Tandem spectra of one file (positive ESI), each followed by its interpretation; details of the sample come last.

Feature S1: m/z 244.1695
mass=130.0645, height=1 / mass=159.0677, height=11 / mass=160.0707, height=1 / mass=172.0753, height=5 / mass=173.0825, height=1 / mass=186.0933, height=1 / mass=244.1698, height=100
[M+H]+ of C16H21NO: HHQ, CCCCCCCc1cc(=O)c2ccccc2[nH]1. (p = 1.00). It comes off at 4.6 min.
Chance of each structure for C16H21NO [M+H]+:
  HHQ, CCCCCCCc1cc(=O)c2ccccc2[nH]1: 1.00
  none of these: 0.00
Annotated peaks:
  130.0645 C9H8N+
  159.0677 C10H9NO+•
  172.0753 C11H10NO+ (piece *CCc1cc(=O)c2ccccc2[nH]1)
  173.0825 C11H11NO+•
  244.1698 C16H22NO+ (precursor)

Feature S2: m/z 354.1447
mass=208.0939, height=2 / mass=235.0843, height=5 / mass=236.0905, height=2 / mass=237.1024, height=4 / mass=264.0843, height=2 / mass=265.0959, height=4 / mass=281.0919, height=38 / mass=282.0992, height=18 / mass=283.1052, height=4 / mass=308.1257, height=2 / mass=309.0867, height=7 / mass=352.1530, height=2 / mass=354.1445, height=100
Likely formula C19H19N3O4 ([M+H]+, ion C19H20N3O4+). Likely class: Azoles. (p = 0.99). It comes off at 2.3 min.
Chance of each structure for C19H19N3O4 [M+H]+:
  Cc1ccc(-c2nc3ccc(C(=O)O)cn3c2CC(=O)N(C)C)cc1O (in silico): 0.05
  Cc1ccc(-c2nc3ccc(C(=O)O)cn3c2CC(=O)N(C)C)c(O)c1 (in silico): 0.04
  CN(C)C(=O)Cc1c(-c2ccc(C(=O)O)cc2)nc2ccc(CO)cn12 (in silico): 0.03
  CN(C)C(=O)Cc1c(-c2ccc(CO)cc2)nc2ccc(C(=O)O)cn12 (in silico): 0.03
  none of these: 0.85
Annotated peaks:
  265.0959 C16H13N2O2+
  281.0919 C16H13N2O3+
  282.0992 C16H14N2O3+•
  309.0867 C17H13N2O4+
  354.1445 C19H20N3O4+ (precursor)

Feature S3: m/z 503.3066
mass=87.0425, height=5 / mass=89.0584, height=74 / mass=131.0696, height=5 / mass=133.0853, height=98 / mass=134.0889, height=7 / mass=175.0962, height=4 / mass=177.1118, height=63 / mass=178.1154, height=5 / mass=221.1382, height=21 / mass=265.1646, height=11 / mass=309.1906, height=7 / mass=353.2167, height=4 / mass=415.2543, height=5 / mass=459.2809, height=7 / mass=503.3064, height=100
Level 2: undecaethylene glycol | C22H46O12 | [M+H]+ | OCCOCCOCCOCCOCCOCCOCCOCCOCCOCCOCCO. It comes off at 2.8 min.
Annotated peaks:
  89.0584 C4H9O2+ (piece *CCOCCO)
  131.0696 C6H11O3+
  175.0962 C8H15O4+
  221.1382 C10H21O5+ (piece *CCOCCOCCOCCOCCO)
  265.1646 C12H25O6+ (piece *CCOCCOCCOCCOCCOCCO)
  503.3064 C22H47O12+ (precursor)

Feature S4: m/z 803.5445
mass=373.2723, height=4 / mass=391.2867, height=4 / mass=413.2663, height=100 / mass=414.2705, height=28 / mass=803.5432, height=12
The ion is C48H76NaO8+. (p = 1.00). It comes off at 5.0 min.
Annotated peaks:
  373.2723 C24H37O3+
  413.2663 C26H37O4+
  803.5432 C48H76NaO8+ (precursor)

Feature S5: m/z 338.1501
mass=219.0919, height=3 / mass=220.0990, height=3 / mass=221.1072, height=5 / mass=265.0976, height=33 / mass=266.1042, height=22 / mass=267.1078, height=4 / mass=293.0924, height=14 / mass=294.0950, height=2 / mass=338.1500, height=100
Level 2: Zolpidem carboxylic acid | C19H19N3O3 | [M+H]+ | Cc1ccc2nc(-c3ccc(C(=O)O)cc3)c(CC(=O)N(C)C)n2c1. It comes off at 2.6 min.
Annotated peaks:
  221.1072 C15H13N2+
  266.1042 C16H14N2O2+•
  338.1500 C19H20N3O3+ (precursor)

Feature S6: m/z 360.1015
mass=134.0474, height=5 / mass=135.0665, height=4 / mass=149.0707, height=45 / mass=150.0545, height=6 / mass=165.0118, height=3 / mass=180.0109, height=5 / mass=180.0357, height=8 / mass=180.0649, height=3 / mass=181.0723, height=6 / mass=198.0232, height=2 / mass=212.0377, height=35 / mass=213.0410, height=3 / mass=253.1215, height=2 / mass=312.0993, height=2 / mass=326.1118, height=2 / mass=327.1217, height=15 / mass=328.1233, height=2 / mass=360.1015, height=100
Putatively Omeprazole sulfide 5-carboxylic acid (C17H17N3O4S, [M+H]+): COc1ccc2[nH]c(SCc3ncc(C(=O)O)c(OC)c3C)nc2c1 Regioisomers cannot be ruled out by MS2. It comes off at 2.8 min.
Annotated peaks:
  134.0474 C7H6N2O+•
  149.0707 C8H9N2O+ (piece *c1nc2cc(OC)ccc2[nH]1)
  150.0545 C8H8NO2+
  165.0118 C7H5N2OS+
  180.0649 C9H10NO3+ (piece *Cc1ncc(C(=O)O)c(OC)c1C)
  181.0723 C9H11NO3+•
  212.0377 C9H10NO3S+ (piece *SCc1ncc(C(=O)O)c(OC)c1C)
  326.1118 C17H16N3O4+
  360.1015 C17H18N3O4S+ (precursor)

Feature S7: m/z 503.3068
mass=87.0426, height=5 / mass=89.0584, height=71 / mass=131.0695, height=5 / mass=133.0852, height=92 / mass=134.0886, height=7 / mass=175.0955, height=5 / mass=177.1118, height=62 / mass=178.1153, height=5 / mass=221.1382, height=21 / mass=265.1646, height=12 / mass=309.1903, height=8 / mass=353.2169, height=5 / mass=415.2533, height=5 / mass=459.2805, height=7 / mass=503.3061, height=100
Neutral formula C22H46O12 ([M+H]+); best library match undecaethylene glycol, SMILES OCCOCCOCCOCCOCCOCCOCCOCCOCCOCCOCCO. Stereochemistry is not determined. It comes off at 2.8 min.
Annotated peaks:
  89.0584 C4H9O2+ (piece *CCOCCO)
  131.0695 C6H11O3+
  175.0955 C8H15O4+
  221.1382 C10H21O5+ (piece *CCOCCOCCOCCOCCO)
  503.3061 C22H47O12+ (precursor)

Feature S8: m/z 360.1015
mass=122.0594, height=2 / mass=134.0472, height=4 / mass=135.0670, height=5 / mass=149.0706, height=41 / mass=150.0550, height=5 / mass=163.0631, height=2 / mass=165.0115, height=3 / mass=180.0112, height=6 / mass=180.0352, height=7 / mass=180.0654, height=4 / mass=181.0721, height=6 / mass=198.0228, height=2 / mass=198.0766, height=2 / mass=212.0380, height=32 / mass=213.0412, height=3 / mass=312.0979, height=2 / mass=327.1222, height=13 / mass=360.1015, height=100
C17H17N3O4S, seen as [M+H]+. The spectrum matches Omeprazole sulfide 5-carboxylic acid, COc1ccc2[nH]c(SCc3ncc(C(=O)O)c(OC)c3C)nc2c1 (MSI level 2). It comes off at 2.8 min.
Annotated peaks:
  122.0594 C7H8NO+
  134.0472 C7H6N2O+•
  135.0670 C8H9NO+•
  149.0706 C8H9N2O+ (piece *c1nc2cc(OC)ccc2[nH]1)
  150.0550 C8H8NO2+
  165.0115 C7H5N2OS+
  180.0352 C8H8N2OS+•
  180.0654 C9H10NO3+ (piece *Cc1ncc(C(=O)O)c(OC)c1C)
  181.0721 C9H11NO3+•
  360.1015 C17H18N3O4S+ (precursor)

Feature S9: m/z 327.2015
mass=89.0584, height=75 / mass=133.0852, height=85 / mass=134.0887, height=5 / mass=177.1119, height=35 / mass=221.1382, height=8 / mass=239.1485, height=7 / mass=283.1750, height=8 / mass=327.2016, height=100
[M+H]+ of C14H30O8: heptaethylene glycol, OCCOCCOCCOCCOCCOCCOCCO. (p = 0.96). It comes off at 2.3 min.
Chance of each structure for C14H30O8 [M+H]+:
  heptaethylene glycol, OCCOCCOCCOCCOCCOCCOCCO: 0.96
  none of these: 0.04
Annotated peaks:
  89.0584 C4H9O2+ (piece *CCOCCO)
  221.1382 C10H21O5+ (piece *CCOCCOCCOCCOCCO)
  239.1485 C10H23O6+ (piece *OCCOCCOCCOCCOCCO)
  283.1750 C12H27O7+
  327.2016 C14H31O8+ (precursor)

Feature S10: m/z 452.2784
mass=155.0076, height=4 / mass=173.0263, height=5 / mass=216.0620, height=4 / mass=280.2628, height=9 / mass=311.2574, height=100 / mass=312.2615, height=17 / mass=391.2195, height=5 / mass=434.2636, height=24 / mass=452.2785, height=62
Lipid: LPE 16:1 (C21H42NO7P, [M+H]+). Double-bond position and branching are not determined. It comes off at 5.5 min.
Annotated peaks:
  216.0620 C5H15NO6P+
  280.2628 C18H34NO+
  311.2574 C19H35O3+
  452.2785 C21H43NO7P+ (precursor)

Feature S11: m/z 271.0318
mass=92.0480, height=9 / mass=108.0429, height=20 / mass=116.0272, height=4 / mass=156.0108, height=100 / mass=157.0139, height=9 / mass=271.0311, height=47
[M+H]+ of sulfamethizole (C9H10N4O2S2); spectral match. Cc1nnc(NS(=O)(=O)c2ccc(N)cc2)s1 No standard was run, so an isomer is possible. It comes off at 2.5 min.
Annotated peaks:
  108.0429 C4H4N4+•
  116.0272 C3H6N3S+
  156.0108 C6H6NO2S+ (piece *S(=O)(=O)c1ccc(N)cc1)
  271.0311 C9H11N4O2S2+ (precursor)

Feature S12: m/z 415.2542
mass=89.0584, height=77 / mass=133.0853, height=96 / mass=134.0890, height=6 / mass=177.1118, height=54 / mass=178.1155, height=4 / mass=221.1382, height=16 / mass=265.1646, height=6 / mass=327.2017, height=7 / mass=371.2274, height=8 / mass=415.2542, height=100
[M+H]+ of Nonaethylene glycol (C18H38O10); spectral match. OCCOCCOCCOCCOCCOCCOCCOCCOCCO A positional isomer or stereoisomer could give the same spectrum. It comes off at 2.6 min.
Annotated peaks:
  221.1382 C10H21O5+ (piece *CCOCCOCCOCCOCCO)
  415.2542 C18H39O10+ (precursor)

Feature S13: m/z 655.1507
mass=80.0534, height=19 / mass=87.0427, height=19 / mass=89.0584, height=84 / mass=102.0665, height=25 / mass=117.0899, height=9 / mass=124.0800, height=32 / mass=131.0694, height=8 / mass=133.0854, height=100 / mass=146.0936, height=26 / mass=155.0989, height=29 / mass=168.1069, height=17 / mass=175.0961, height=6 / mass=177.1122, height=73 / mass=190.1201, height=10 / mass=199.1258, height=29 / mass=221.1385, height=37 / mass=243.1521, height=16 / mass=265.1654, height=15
Level 4: C31H21F2N8O7+. It comes off at 4.2 min.
Annotated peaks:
  102.0665 C3H8N3O+

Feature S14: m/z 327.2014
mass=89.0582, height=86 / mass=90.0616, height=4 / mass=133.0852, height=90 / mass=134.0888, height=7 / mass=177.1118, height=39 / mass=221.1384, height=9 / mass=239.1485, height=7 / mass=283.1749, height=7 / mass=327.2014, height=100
[M+H]+ of C14H30O8: heptaethylene glycol, OCCOCCOCCOCCOCCOCCOCCO. (p = 0.96). It comes off at 2.3 min.
Chance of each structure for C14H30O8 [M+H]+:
  heptaethylene glycol, OCCOCCOCCOCCOCCOCCOCCO: 0.96
  none of these: 0.04
Annotated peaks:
  221.1384 C10H21O5+ (piece *CCOCCOCCOCCOCCO)
  239.1485 C10H23O6+ (piece *OCCOCCOCCOCCOCCO)
  283.1749 C12H27O7+
  327.2014 C14H31O8+ (precursor)

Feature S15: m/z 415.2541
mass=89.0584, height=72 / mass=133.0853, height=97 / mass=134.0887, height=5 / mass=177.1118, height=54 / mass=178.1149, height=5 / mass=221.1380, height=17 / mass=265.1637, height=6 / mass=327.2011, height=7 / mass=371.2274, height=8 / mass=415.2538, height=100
Neutral formula C18H38O10 ([M+H]+); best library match Nonaethylene glycol, SMILES OCCOCCOCCOCCOCCOCCOCCOCCOCCO. It comes off at 2.6 min.
Annotated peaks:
  89.0584 C4H9O2+ (piece *CCOCCO)
  221.1380 C10H21O5+ (piece *CCOCCOCCOCCOCCO)
  265.1637 C12H25O6+ (piece *CCOCCOCCOCCOCCOCCO)
  327.2011 C14H31O8+ (piece *OCCOCCOCCOCCOCCOCCOCCO)
  415.2538 C18H39O10+ (precursor)

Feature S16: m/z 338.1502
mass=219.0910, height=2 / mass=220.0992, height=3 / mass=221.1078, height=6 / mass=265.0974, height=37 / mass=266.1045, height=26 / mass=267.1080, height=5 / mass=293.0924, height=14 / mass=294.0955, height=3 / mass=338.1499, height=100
Zolpidem carboxylic acid, C19H19N3O3, [M+H]+, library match (level 2). SMILES Cc1ccc2nc(-c3ccc(C(=O)O)cc3)c(CC(=O)N(C)C)n2c1. It comes off at 2.6 min.
Annotated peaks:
  219.0910 C15H11N2+
  266.1045 C16H14N2O2+•
  338.1499 C19H20N3O3+ (precursor)

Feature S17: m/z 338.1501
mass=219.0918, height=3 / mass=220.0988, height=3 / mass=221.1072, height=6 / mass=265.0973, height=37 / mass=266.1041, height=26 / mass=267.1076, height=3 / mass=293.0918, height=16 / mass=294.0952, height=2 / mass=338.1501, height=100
Level 2: Zolpidem carboxylic acid | C19H19N3O3 | [M+H]+ | Cc1ccc2nc(-c3ccc(C(=O)O)cc3)c(CC(=O)N(C)C)n2c1 Isomers are not excluded. It comes off at 2.6 min.
Annotated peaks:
  219.0918 C15H11N2+
  221.1072 C15H13N2+
  266.1041 C16H14N2O2+•
  293.0918 C17H13N2O3+
  338.1501 C19H20N3O3+ (precursor)

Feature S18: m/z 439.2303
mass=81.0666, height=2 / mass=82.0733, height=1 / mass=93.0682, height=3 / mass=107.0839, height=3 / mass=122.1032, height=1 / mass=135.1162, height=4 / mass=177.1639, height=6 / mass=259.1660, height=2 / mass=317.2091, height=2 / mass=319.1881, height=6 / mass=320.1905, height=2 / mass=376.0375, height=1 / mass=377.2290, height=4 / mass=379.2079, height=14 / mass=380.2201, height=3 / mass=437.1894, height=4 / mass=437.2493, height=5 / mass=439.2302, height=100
Likely formula C21H36O8 ([M+Na]+, ion C21H36NaO8+). (p = 0.92). It comes off at 5.7 min.
Annotated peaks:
  135.1162 C10H15+
  177.1639 C13H21+
  259.1660 C15H24NaO2+
  317.2091 C20H29O3+
  377.2290 C20H34NaO5+
  379.2079 C19H32NaO6+
  439.2302 C21H36NaO8+ (precursor)

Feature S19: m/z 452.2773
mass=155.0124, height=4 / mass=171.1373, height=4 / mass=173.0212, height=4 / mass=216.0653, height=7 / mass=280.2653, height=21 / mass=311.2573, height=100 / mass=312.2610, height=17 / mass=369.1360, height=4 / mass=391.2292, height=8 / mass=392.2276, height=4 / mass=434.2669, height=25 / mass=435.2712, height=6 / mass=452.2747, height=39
Lipid: LPE 16:1 (C21H42NO7P, [M+H]+). Double-bond position and branching are not determined. It comes off at 5.4 min.
Annotated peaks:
  171.1373 C10H19O2+
  173.0212 C3H10O6P+
  311.2573 C19H35O3+
  452.2747 C21H43NO7P+ (precursor)

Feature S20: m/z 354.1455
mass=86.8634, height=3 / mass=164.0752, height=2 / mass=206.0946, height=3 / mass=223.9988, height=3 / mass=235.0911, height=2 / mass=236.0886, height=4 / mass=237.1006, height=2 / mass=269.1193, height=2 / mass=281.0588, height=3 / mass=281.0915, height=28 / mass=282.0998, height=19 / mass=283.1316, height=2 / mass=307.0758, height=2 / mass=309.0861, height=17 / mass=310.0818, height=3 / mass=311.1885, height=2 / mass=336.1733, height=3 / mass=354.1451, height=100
Likely formula C19H19N3O4 ([M+H]+, ion C19H20N3O4+). Likely class: Azoles. (p = 0.91). It comes off at 2.3 min.
Chance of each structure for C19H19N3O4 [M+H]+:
  CN(C)C(=O)Cc1c(-c2ccc(C(=O)O)cc2)nc2ccc(CO)cn12 (in silico): 0.05
  Cc1ccc(-c2nc3ccc(C(=O)O)cn3c2CC(=O)N(C)C)cc1O (in silico): 0.05
  none of these: 0.90
Annotated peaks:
  237.1006 C15H13N2O+
  281.0915 C16H13N2O3+
  282.0998 C16H14N2O3+•
  283.1316 C18H19O3+
  309.0861 C17H13N2O4+
  310.0818 C16H12N3O4+
  354.1451 C19H20N3O4+ (precursor)

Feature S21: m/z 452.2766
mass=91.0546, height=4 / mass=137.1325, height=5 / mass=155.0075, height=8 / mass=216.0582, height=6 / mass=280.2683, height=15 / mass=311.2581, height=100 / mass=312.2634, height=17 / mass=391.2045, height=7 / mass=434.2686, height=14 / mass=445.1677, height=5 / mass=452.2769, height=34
lysophosphatidylethanolamine; LPE 16:1; C21H42NO7P; [M+H]+. The chain is known only by its carbons and double bonds. It comes off at 5.4 min.
Annotated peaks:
  91.0546 C7H7+
  137.1325 C10H17+
  452.2769 C21H43NO7P+ (precursor)

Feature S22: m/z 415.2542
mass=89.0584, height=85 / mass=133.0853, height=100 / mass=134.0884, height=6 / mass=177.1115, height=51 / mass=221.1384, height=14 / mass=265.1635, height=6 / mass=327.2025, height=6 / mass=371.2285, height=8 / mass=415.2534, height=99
Putatively Nonaethylene glycol (C18H38O10, [M+H]+): OCCOCCOCCOCCOCCOCCOCCOCCOCCO A positional isomer or stereoisomer could give the same spectrum. It comes off at 2.6 min.
Annotated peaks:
  89.0584 C4H9O2+ (piece *CCOCCO)
  221.1384 C10H21O5+ (piece *CCOCCOCCOCCOCCO)
  265.1635 C12H25O6+ (piece *CCOCCOCCOCCOCCOCCO)
  415.2534 C18H39O10+ (precursor)

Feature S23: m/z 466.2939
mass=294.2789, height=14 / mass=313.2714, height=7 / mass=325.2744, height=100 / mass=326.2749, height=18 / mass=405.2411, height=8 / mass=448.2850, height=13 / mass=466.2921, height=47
Level 3: LPE 17:1 | C22H44NO7P | [M+H]+. Double-bond position and branching are not determined. It comes off at 5.7 min.
Annotated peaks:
  294.2789 C19H36NO+
  466.2921 C22H45NO7P+ (precursor)

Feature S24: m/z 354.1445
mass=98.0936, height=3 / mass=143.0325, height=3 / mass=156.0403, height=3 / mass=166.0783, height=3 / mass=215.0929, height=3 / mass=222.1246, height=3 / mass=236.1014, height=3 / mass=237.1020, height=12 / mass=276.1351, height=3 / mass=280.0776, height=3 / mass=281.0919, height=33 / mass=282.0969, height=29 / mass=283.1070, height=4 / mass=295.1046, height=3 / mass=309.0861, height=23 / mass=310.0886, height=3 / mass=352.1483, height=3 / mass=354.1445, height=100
Likely formula C19H19N3O4 ([M+H]+, ion C19H20N3O4+). Likely class: Azoles. (p = 0.91). It comes off at 2.3 min.
Chance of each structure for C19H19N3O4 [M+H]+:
  CN(C)C(=O)Cc1c(-c2ccc(C(=O)O)cc2)nc2ccc(CO)cn12 (in silico): 0.05
  Cc1ccc(-c2nc3ccc(C(=O)O)cn3c2CC(=O)N(C)C)cc1O (in silico): 0.05
  CN(C)C(=O)Cc1c(-c2ccc(CO)cc2)nc2ccc(C(=O)O)cn12 (in silico): 0.03
  none of these: 0.87
Annotated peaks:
  143.0325 C6H7O4+
  156.0403 C5H6N3O3+
  236.1014 C11H14N3O3+
  237.1020 C15H13N2O+
  281.0919 C16H13N2O3+
  283.1070 C16H15N2O3+
  309.0861 C17H13N2O4+
  354.1445 C19H20N3O4+ (precursor)

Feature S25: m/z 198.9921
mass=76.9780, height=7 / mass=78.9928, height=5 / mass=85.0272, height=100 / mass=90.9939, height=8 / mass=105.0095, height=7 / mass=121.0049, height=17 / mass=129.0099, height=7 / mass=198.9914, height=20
The ion is C6H9Cl2O3+. May be an in-source fragment. (p = 0.96). It comes off at 2.4 min.
Annotated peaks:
  76.9780 C2H2ClO+
  85.0272 C4H5O2+
  90.9939 C3H4ClO+
  105.0095 C4H6ClO+
  121.0049 C4H6ClO2+
  129.0099 C6H6ClO+
  198.9914 C6H9Cl2O3+ (precursor)

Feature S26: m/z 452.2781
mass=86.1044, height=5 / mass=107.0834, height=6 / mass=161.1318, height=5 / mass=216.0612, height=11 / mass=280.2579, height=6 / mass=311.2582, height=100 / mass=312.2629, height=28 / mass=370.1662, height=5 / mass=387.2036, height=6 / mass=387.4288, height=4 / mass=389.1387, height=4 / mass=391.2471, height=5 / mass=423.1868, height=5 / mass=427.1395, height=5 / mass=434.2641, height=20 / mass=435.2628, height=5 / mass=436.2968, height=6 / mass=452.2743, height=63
[M+H]+ of LPE 16:1, C21H42NO7P (rule-based lipid annotation). It comes off at 5.4 min.
Annotated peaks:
  161.1318 C12H17+
  434.2641 C21H41NO6P+
  452.2743 C21H43NO7P+ (precursor)

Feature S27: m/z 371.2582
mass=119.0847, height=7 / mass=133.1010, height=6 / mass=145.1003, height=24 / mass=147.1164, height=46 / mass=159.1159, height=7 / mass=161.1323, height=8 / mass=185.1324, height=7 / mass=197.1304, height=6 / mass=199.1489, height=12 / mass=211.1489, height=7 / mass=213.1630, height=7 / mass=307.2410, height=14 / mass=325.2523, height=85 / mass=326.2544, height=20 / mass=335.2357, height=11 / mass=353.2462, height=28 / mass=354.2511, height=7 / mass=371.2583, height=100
The ion is C24H35O3+. May be an in-source fragment. (p = 1.00). It comes off at 5.1 min.
Annotated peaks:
  119.0847 C9H11+
  145.1003 C11H13+
  147.1164 C11H15+
  159.1159 C12H15+
  161.1323 C12H17+
  185.1324 C14H17+
  213.1630 C16H21+
  307.2410 C23H31+
  325.2523 C23H33O+
  335.2357 C24H31O+
  353.2462 C24H33O2+
  371.2583 C24H35O3+ (precursor)

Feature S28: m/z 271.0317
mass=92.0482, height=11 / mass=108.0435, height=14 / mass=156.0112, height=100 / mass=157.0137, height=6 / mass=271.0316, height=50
Level 2: sulfamethizole | C9H10N4O2S2 | [M+H]+ | Cc1nnc(NS(=O)(=O)c2ccc(N)cc2)s1. It comes off at 2.5 min.
Annotated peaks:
  92.0482 C6H6N+ (piece *c1ccc(N)cc1)
  108.0435 C6H6NO+
  156.0112 C6H6NO2S+ (piece *S(=O)(=O)c1ccc(N)cc1)
  271.0316 C9H11N4O2S2+ (precursor)

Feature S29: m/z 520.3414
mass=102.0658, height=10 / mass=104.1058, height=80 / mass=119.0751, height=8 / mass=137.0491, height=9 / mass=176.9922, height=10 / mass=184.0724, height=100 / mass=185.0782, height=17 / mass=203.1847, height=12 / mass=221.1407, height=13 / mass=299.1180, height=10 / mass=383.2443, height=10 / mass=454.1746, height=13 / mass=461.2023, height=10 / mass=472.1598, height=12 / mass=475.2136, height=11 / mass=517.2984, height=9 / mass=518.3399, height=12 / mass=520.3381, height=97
Lipid: LPC 18:2 (C26H50NO7P, [M+H]+). The chain is known only by its carbons and double bonds. It comes off at 5.7 min.
Annotated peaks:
  104.1058 C5H14NO+
  184.0724 C5H15NO4P+
  520.3381 C26H51NO7P+ (precursor)

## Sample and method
Source: Homo sapiens
MS platform: maXis
Study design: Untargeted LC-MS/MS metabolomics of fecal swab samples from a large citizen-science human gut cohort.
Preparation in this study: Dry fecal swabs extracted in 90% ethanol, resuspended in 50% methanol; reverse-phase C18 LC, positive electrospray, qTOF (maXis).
This injection: material: feces; extract: 90% ethanol, resuspended in 50% methanol; clinical group: unhealthy (not otherwise specified)
Study: AmericanGut3K dataset
MassIVE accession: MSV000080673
